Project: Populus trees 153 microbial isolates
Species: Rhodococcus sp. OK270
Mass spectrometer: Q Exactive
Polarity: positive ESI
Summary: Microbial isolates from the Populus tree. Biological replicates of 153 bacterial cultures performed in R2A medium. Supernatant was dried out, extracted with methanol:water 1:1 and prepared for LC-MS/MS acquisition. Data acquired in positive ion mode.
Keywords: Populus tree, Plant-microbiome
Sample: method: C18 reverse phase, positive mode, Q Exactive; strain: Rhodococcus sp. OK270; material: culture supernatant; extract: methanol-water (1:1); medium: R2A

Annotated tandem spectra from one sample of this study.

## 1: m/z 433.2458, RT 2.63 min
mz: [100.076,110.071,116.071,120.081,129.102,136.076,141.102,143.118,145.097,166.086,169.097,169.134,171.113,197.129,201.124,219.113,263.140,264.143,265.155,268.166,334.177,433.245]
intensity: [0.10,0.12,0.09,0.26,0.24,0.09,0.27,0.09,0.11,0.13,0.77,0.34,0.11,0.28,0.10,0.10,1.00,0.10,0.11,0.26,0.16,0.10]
ion: ["C5H10NO+","C5H8N3+","C5H10NO2+",null,null,null,"C7H13N2O+","C7H15N2O+","C6H13N2O2+","C9H12NO2+","C8H13N2O2+","C9H17N2O+","C8H15N2O2+","C10H17N2O2+","C9H17N2O3+","C12H15N2O2+","C14H19N2O3+ (loss of C8H14N2O2)",null,"C14H21N2O3+ (loss of C8H12N2O2)","C13H22N3O3+ (loss of C9H11NO2)","C17H24N3O4+ (loss of C5H9NO)","precursor"]
Result: Ion C22H33N4O5+, likely [M+H]+ of C22H32N4O5; structure open. Likely class: Polypeptides. Estimated probability 0.96.

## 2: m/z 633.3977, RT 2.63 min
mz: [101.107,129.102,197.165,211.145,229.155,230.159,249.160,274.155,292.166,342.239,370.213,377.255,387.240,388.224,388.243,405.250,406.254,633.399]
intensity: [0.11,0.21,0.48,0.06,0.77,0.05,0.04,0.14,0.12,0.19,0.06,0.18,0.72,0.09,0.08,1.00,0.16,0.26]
ion: ["C5H13N2+",null,"C11H21N2O+","C11H19N2O2+","C11H21N2O3+",null,"C14H21N2O2+","C15H20N3O2+","C15H22N3O3+","C17H32N3O4+","C21H28N3O3+","C20H33N4O3+",null,"C21H30N3O4+",null,"C21H33N4O4+",null,"precursor"]
Result: Ion C32H53N6O7+, likely [M+H]+ of C32H52N6O7; structure open. Estimated probability 0.99.

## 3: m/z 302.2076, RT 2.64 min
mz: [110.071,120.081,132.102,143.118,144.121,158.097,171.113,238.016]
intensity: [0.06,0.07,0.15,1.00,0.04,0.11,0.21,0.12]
ion: ["C5H8N3+ (loss of C9H20O4)",null,"C6H14NO2+ (loss of C8H14N2O2)","C7H15N2O+ (loss of C7H13NO3)",null,"C11H12N+ (loss of C3H16N2O4)","C8H15N2O2+ (loss of C6H13NO2)",null]
Result: Ion C14H28N3O4+, likely [M+H]+ of C14H27N3O4; structure open. Estimated probability 0.95.
Chance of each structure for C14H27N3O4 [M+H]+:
- Gly-Leu-Leu, CC(C)CC(NC(=O)C(CC(C)C)NC(=O)CN)C(=O)O 0.07
- Gly-Leu-Ile, CCC(C)C(NC(=O)C(CC(C)C)NC(=O)CN)C(=O)O 0.06
- CC(C)CC(N)C(=O)NCC(=O)NC(CC(C)C)C(=O)O 0.05
- none of these 0.82

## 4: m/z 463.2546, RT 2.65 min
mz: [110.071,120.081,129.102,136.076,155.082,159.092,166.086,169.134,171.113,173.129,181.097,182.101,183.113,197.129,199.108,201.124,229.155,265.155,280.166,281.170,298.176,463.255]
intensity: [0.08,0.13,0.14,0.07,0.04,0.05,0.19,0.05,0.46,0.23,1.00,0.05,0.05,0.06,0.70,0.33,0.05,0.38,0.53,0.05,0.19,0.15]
ion: ["C5H8N3+",null,null,null,"C7H11N2O2+","C10H11N2+","C9H12NO2+","C9H17N2O+","C8H15N2O2+","C8H17N2O2+","C9H13N2O2+",null,"C9H15N2O2+","C10H17N2O2+","C9H15N2O3+","C9H17N2O3+","C11H21N2O3+","C14H21N2O3+ (loss of C9H14N2O3)","C14H22N3O3+ (loss of C9H13NO3)",null,"C14H24N3O4+ (loss of C9H11NO2)","precursor"]
Result: Ion C23H35N4O6+, likely [M+H]+ of C23H34N4O6; structure open. Likely class: Polypeptides. Estimated probability 0.95.

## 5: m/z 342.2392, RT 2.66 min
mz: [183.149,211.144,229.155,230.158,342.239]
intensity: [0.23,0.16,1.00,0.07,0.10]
ion: ["C10H19N2O+ (loss of C7H13NO3)","C11H19N2O2+ (loss of C6H13NO2)","C11H21N2O3+ (loss of C6H11NO)",null,"precursor"]
Result: [M+H]+ of C17H31N3O4: diprotin A, CCC(C)C(N)C(=O)N1CCCC1C(=O)NC(C(=O)O)C(C)CC, or an isomer much like it. Likely class: Carboxylic acids and derivatives. Estimated probability 0.98.
Chance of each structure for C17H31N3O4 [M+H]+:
- diprotin A, CCC(C)C(N)C(=O)N1CCCC1C(=O)NC(C(=O)O)C(C)CC 0.20
- Leu-Pro-Ile, CCC(C)C(NC(=O)C1CCCN1C(=O)C(N)CC(C)C)C(=O)O 0.07
- Ile-Pro-Leu, CCC(C)C(N)C(=O)N1CCCC1C(=O)NC(CC(C)C)C(=O)O 0.06
- Leu-Pro-Leu, CC(C)CC(N)C(=O)N1CCCC1C(=O)NC(CC(C)C)C(=O)O 0.05
- none of these 0.62

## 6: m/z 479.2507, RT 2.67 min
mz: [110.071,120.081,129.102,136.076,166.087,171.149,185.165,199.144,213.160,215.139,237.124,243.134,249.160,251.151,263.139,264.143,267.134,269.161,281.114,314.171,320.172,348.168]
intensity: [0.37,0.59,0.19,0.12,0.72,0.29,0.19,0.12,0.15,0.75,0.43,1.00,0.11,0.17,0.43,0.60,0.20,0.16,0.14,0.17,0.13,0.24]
ion: ["C5H8N3+",null,null,null,"C9H12NO2+","C9H19N2O+","C10H21N2O+","C10H19N2O2+","C11H21N2O2+","C10H19N2O3+","C12H17N2O3+","C11H19N2O4+","C14H21N2O2+","C12H19N4O2+","C14H19N2O3+",null,"C13H19N2O4+","C12H21N4O3+","C13H17N2O5+ (loss of C10H18N2O2)","C14H24N3O5+ (loss of C9H11NO2)",null,"C18H24N2O5+•"]
Result: Ion C23H35N4O7+, likely [M+H]+ of C23H34N4O7; structure open. Estimated probability 0.97.

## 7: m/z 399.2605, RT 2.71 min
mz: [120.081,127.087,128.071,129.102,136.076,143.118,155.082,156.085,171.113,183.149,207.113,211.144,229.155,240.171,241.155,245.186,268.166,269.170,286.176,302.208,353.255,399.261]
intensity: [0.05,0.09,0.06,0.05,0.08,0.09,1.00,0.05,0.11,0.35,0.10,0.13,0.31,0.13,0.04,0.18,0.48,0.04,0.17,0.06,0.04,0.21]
ion: [null,"C6H11N2O+","C6H10NO2+",null,null,"C7H15N2O+","C7H11N2O2+",null,"C8H15N2O2+","C10H19N2O+","C11H15N2O2+ (loss of C8H20N2O3)","C11H19N2O2+ (loss of C8H16N2O3)","C11H21N2O3+ (loss of C8H14N2O2)","C12H22N3O2+ (loss of C7H13NO3)","C12H21N2O3+ (loss of C7H14N2O2)","C12H25N2O3+ (loss of C7H10N2O2)","C13H22N3O3+ (loss of C6H13NO2)",null,"C13H24N3O4+ (loss of C6H11NO)","C14H28N3O4+ (loss of C5H7NO)","C18H33N4O3+ (loss of CH2O2)","precursor"]
Result: Ion C19H35N4O5+, likely [M+H]+ of C19H34N4O5; structure open. Likely class: Polypeptides. Estimated probability 0.95.

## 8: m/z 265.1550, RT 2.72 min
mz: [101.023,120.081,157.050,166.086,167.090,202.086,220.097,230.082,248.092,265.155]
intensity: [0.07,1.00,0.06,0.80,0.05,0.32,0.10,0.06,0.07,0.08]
ion: ["C4H5O3+ (loss of C10H16N2)",null,null,"C9H12NO2+ (loss of C5H9NO)",null,"C12H12NO2+ (loss of C2H9NO)","C12H14NO3+ (loss of C2H7N)",null,null,"precursor"]
Result: Composition C14H21N2O3+; not identified further. Estimated probability 1.00.
